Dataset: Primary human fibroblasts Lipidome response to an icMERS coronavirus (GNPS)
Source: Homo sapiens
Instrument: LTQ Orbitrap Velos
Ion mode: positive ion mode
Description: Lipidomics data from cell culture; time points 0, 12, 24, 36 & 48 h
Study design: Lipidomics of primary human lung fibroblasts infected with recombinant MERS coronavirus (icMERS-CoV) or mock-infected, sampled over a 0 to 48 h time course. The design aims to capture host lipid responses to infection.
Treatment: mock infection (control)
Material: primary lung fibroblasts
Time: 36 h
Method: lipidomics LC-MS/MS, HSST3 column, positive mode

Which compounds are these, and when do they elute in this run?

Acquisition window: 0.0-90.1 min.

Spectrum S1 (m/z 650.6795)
650.680,100.0 [C43H88NO2+ (precursor)] 632.670,27.1 [C43H86NO+ (loss of H2O)] 368.388,2.6 [C24H50NO+] 354.372,4.0 [C23H48NO+] 340.357,4.4 [C22H46NO+] 338.341,1.8 [C22H44NO+] 326.341,5.9 [C21H44NO+] 323.330,5.7 [C22H43O+] 295.299,5.0 [C20H39O+] 282.315,2.8 [C19H40N+]
Assignment: Tentative composition C43H88NO2+. (p = 0.61). RT = 67.74 min

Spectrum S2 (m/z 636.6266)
618.606,54.0 352.392,22.4 [C24H50N+] 337.309,49.3 [C22H41O2+] 324.361,25.0 [C22H46N+] 286.272,19.4 [C17H36NO2+] 281.246,100.0 [C18H33O2+] 268.262,18.4 [C17H34NO+] 245.116,17.7 111.117,30.7 [C8H15+] 97.101,32.0 [C7H13+]
Assignment: [M+H]+ of Cer 41:1;O2, C41H81NO3. (p = 0.90). RT = 65.02 min

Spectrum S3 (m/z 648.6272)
630.660,10.4 592.528,6.0 282.278,19.2 [C18H36NO+] 264.268,100.0 [C18H34N+] 252.268,26.4 [C17H34N+] 123.117,10.9 [C9H15+] 111.117,9.9 [C8H15+] 109.101,16.7 [C8H13+] 97.101,13.3 [C7H13+] 95.085,15.4 [C7H11+]
Assignment: Level 3: Cer 18:1;O2/24:1 | C42H81NO3 | [M+H]+. RT = 65.13 min

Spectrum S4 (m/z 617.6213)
266.283,30.8 155.106,37.3 [C9H15O2+] 151.148,62.5 [C11H19+] 137.132,63.7 [C10H17+] 123.116,88.5 [C9H15+] 113.059,54.3 [C6H9O2+] 111.117,40.3 [C8H15+] 109.101,100.0 [C8H13+] 97.101,43.4 [C7H13+] 95.085,69.3 [C7H11+]
Assignment: The ion is best explained as C42H81O2+. RT = 66.52 min

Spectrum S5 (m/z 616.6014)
282.279,20.0 [C18H36NO+] 268.263,9.8 [C17H34NO+] 265.272,9.8 264.268,100.0 [C18H34N+] 252.268,13.2 [C17H34N+] 251.256,5.1 250.253,55.2 [C17H32N+] 238.253,7.3 [C16H32N+]
Assignment: Level 3: Cer 41:2;O2 | C41H79NO3 | [M+H-H2O]+. RT = 63.28 min

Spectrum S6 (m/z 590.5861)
282.279,5.6 [C18H36NO+] 268.263,20.2 [C17H34NO+] 264.268,31.4 [C18H34N+] 250.252,100.0 [C17H32N+] 238.252,13.1 [C16H32N+] 236.237,12.0 [C16H30N+]
Assignment: Cer 39:1;O2, C39H77NO3, [M+H-H2O]+; ceramide by its class-specific fragments. Sum composition; the individual chains are not resolved. RT = 63.41 min

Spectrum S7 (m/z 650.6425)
650.636,14.9 [C42H84NO3+ (precursor)] 632.632,100.0 [C42H82NO2+ (loss of H2O)] 614.622,6.8 [C42H80NO+ (loss of 2 H2O)] 302.305,9.4 [C18H40NO2+] 300.289,5.8 [C18H38NO2+] 284.294,36.5 [C18H38NO+] 282.279,4.1 [C18H36NO+] 266.284,17.7 [C18H36N+]
Assignment: The ion is C42H84NO3+. Class: Sphingolipids. (p = 1.00). RT = 65.01 min

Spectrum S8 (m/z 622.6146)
604.600,100.0 [C40H78NO2+ (loss of H2O)] 586.590,5.8 [C40H76NO+ (loss of 2 H2O)] 302.304,4.7 [C18H40NO2+] 284.294,12.4 [C18H38NO+] 274.273,5.1 [C16H36NO2+] 266.283,5.4 [C18H36N+] 256.263,13.9 [C16H34NO+] 238.252,5.7 [C16H32N+]
Assignment: C40H80NO3+; most likely C40H79NO3 as [M+H]+. No structure assigned. Class: Sphingolipids. (p = 1.00). RT = 63.20 min

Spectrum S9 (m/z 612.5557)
566.586,77.6 552.570,68.7 538.554,67.3 [C35H72NO2+ (loss of C2H2O3)] 524.538,53.4 [C34H70NO2+ (loss of C3H4O3)] 468.476,52.4 [C30H62NO2+] 454.461,73.9 [C29H60NO2+] 426.430,59.3 [C27H56NO2+] 324.362,69.3 [C22H46N+] 296.331,61.5 [C20H42N+] 264.268,100.0 [C18H34N+]
Assignment: The ion is C37H74NO5+. (p = 0.93). RT = 61.84 min

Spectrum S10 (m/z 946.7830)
929.941,80.5 911.997,6.2 673.644,13.8 [C45H85O3+] 649.649,8.5 [C43H85O3+] 647.597,12.6 [C42H79O4+] 627.643,13.6 [C44H83O+] 625.608,50.5 [C40H81O4+] 623.647,8.0 [C45H83+] 601.651,100.0 599.641,13.7
Assignment: The ion is C61H104NO6+. Class: Glycerolipids. (p = 0.94). RT = 69.56 min

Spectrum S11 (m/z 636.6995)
636.700,100.0 [C43H90NO+ (precursor)] 618.690,3.7 [C43H88N+ (loss of H2O)] 356.388,16.9 [C23H50NO+] 352.393,4.8 [C24H50N+] 338.377,3.2 [C23H48N+] 328.356,2.5 [C21H46NO+] 324.362,1.7 [C22H46N+] 300.325,22.1 [C19H42NO+] 296.330,5.7 [C20H42N+] 282.315,3.0 [C19H40N+]
Assignment: Tentative composition C43H90NO+. (p = 0.66). RT = 70.60 min

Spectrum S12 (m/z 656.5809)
439.377,87.6 [C27H51O4+] 411.346,12.1 [C25H47O4+] 282.279,20.6 [C18H36NO+] 280.263,18.5 [C18H34NO+] 264.268,100.0 [C18H34N+] 262.252,84.7 [C18H32N+] 252.268,12.8 [C17H34N+] 183.174,24.0 [C12H23O+] 109.101,18.0 [C8H13+] 95.085,20.7 [C7H11+]
Assignment: The ion is C39H78NO6+. Class: Glycerolipids. (p = 1.00). RT = 64.60 min

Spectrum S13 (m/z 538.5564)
492.548,100.0 [C34H70N+ (loss of CH2O2)] 296.330,12.5 [C20H42N+] 282.315,15.2 [C19H40N+] 268.299,10.8 [C18H38N+] 254.283,12.9 [C17H36N+]
Assignment: C35H72NO2+; most likely C35H71NO2 as [M+H]+. No structure assigned. Class: Carboxylic acids and derivatives. (p = 0.99). RT = 69.59 min.
Candidates for C35H71NO2 [M+H]+, with the chance of each: CCCCCCCCCCCCCCCCCC(NCCCCCCCCCCCCCCCC)C(=O)O (in silico) 5%; CCCCCCCCCCCCCCCCCCNC(CCCCCCCCCCCCCCC)C(=O)O (in silico) 4%; CCCCCCCCCCCCCCCCCCC(NCCCCCCCCCCCCCCC)C(=O)O (in silico) 3%; something else 88%

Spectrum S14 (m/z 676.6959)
676.692,100.0 [C45H90NO2+ (precursor)] 658.685,40.7 [C45H88NO+ (loss of H2O)] 648.698,13.5 [C44H90NO+ (loss of CO)] 604.617,9.9 137.132,5.6 [C10H17+] 123.117,10.3 [C9H15+] 111.117,8.2 [C8H15+] 109.101,15.4 [C8H13+] 97.101,12.2 [C7H13+] 95.085,12.0 [C7H11+]
Assignment: Precursor ion composition C45H90NO2+; no structure assigned. RT = 67.91 min

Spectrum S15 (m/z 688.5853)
631.528,17.4 [C40H71O5+ (loss of C3H7N)] 387.289,48.1 [C25H39O3+] 361.024,18.5 341.304,100.0 [C21H41O3+] 313.251,26.9 [C22H33O+] 131.085,20.0 [C10H11+] 123.116,21.4 [C9H15+] 121.101,16.5 [C9H13+] 109.101,29.5 [C8H13+] 95.085,33.4 [C7H11+]
Assignment: Level 3: DG 18:0_22:5 | C43H74O5 | [M+NH4]+. Chain lengths come from the fragments; sn-positions and double-bond positions are open. RT = 62.69 min

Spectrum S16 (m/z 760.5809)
743.798,4.0 742.904,25.1 741.942,13.1 713.912,5.2 712.921,5.0 184.074,100.0 [C12H10NO+]
Assignment: [M+H]+ of PC 34:1, C42H82NO8P (rule-based lipid annotation). Sum composition; the individual chains are not resolved. RT = 68.60 min

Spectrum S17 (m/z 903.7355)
903.738,100.0 [C57H100NaO6+ (precursor)] 646.487,2.4 624.507,1.1 623.499,17.9 621.483,11.7 601.517,13.1 599.502,7.9 552.504,1.2 263.236,1.4 [C18H31O+] 95.085,1.8 [C7H11+]
Assignment: C57H100NaO6+; most likely C57H100O6 as [M+Na]+. No structure assigned. Class: Glycerolipids. (p = 0.94). RT = 70.09 min

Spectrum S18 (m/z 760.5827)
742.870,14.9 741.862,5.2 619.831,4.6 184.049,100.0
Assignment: The ion is C42H83NO8P+. Class: Glycerophospholipids. (p = 0.94). RT = 65.44 min

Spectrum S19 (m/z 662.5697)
361.273,17.3 [C23H37O3+] 341.304,100.0 [C21H41O3+] 337.311,6.7 [C22H41O2+] 287.236,15.6 [C20H31O+] 269.226,13.3 [C20H29+] 203.179,16.3 [C15H23+] 171.116,4.9 [C13H15+] 119.086,7.0 [C9H11+] 109.101,5.6 [C8H13+] 95.085,5.9 [C7H11+]
Assignment: [M+NH4]+ of DG 18:0_20:4, C41H72O5 (rule-based lipid annotation). Double-bond positions are not determined. RT = 62.35 min

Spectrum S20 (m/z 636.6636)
618.650,36.0 [C42H84NO+ (loss of H2O)] 352.390,21.3 268.299,35.9 [C18H38N+] 137.132,18.0 [C10H17+] 123.116,42.0 [C9H15+] 111.117,29.5 [C8H15+] 109.101,74.2 [C8H13+] 97.101,52.0 [C7H13+] 96.089,19.5 95.085,100.0 [C7H11+]
Assignment: The ion is C42H86NO2+. (p = 0.93). RT = 66.94 min

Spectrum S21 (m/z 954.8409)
135.117,48.4 [C10H15+] 123.117,34.2 [C9H15+] 121.101,57.0 [C9H13+] 119.085,24.9 [C9H11+] 109.101,66.0 [C8H13+] 107.085,34.0 [C8H11+] 97.101,36.2 [C7H13+] 95.085,100.0 [C7H11+] 93.070,40.3 [C7H9+] 91.054,28.3 [C7H7+]
Assignment: Tentative composition C61H112NO6+. RT = 71.48 min

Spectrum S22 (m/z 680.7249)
680.726,100.0 [C45H94NO2+ (precursor)] 662.714,7.6 [C45H92NO+ (loss of H2O)] 661.700,3.3 368.387,4.3 [C24H50NO+] 356.387,28.6 [C23H50NO+] 352.392,16.8 [C24H50N+] 338.377,2.5 [C23H48N+] 324.333,3.6 323.330,4.2 [C22H43O+] 97.101,2.5 [C7H13+]
Assignment: Formula only (level 4): ion C45H94NO2+; adduct uncertain. RT = 69.40 min

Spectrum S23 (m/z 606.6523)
606.649,100.0 [C41H84NO+ (precursor)] 588.644,4.2 [C41H82N+ (loss of H2O)] 356.388,1.2 [C23H50NO+] 354.371,0.5 [C23H48NO+] 352.393,2.6 [C24H50N+] 350.378,1.5 [C24H48N+] 300.325,0.9 [C19H42NO+] 298.310,0.6 [C19H40NO+] 296.330,1.4 [C20H42N+] 294.315,2.7 [C20H40N+]
Assignment: Tentative composition C41H84NO+. (p = 0.61). RT = 70.06 min.
Candidates for C41H83NO [M+H]+, with the chance of each: CCCCCCCCC=CCCCCCCCC[N+](C)([O-])CCCCCCCCCCCCCCCCCCCCCC (in silico) 19%; something else 81%

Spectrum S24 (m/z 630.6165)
630.617,10.2 [C42H80NO2+ (precursor)] 612.607,4.7 [C42H78NO+ (loss of H2O)] 282.279,22.1 [C18H36NO+] 264.268,100.0 [C18H34N+] 252.268,12.1 [C17H34N+]
Assignment: The ion is C42H80NO2+. Class: Sphingolipids. (p = 1.00). RT = 64.06 min

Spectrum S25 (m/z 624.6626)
624.662,100.0 [C41H86NO2+ (precursor)] 606.655,2.2 [C41H84NO+ (loss of H2O)] 356.388,16.3 [C23H50NO+] 324.334,1.8 300.325,13.5 [C19H42NO+] 296.330,1.0 [C20H42N+] 268.271,1.8 267.268,1.3 [C18H35O+] 111.117,1.1 [C8H15+] 97.101,1.6 [C7H13+]
Assignment: Level 4: C41H85NO2 | [M+H]+. RT = 66.29 min

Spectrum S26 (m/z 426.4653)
426.466,54.2 [C28H60NO+ (precursor)] 382.440,4.1 [C26H56N+ (loss of C2H4O)] 356.388,76.0 [C23H50NO+ (loss of C5H10)] 340.393,8.7 [C23H50N+ (loss of C5H10O)] 338.377,100.0 [C23H48N+ (loss of C5H12O)]
Assignment: The ion is C28H60NO+. Class: Organonitrogen compounds. (p = 0.98). RT = 68.03 min

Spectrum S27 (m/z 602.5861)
602.582,9.4 [C40H76NO2+ (precursor)] 584.575,5.6 [C40H74NO+ (loss of H2O)] 282.278,19.5 [C18H36NO+] 264.268,100.0 [C18H34N+] 254.247,16.6 [C16H32NO+] 252.268,16.0 [C17H34N+] 250.252,6.3 [C17H32N+] 236.236,85.2 [C16H30N+] 224.236,8.3 [C15H30N+]
Assignment: Cer 40:2;O2, C40H77NO3, [M+H-H2O]+; ceramide by its class-specific fragments. RT = 62.42 min
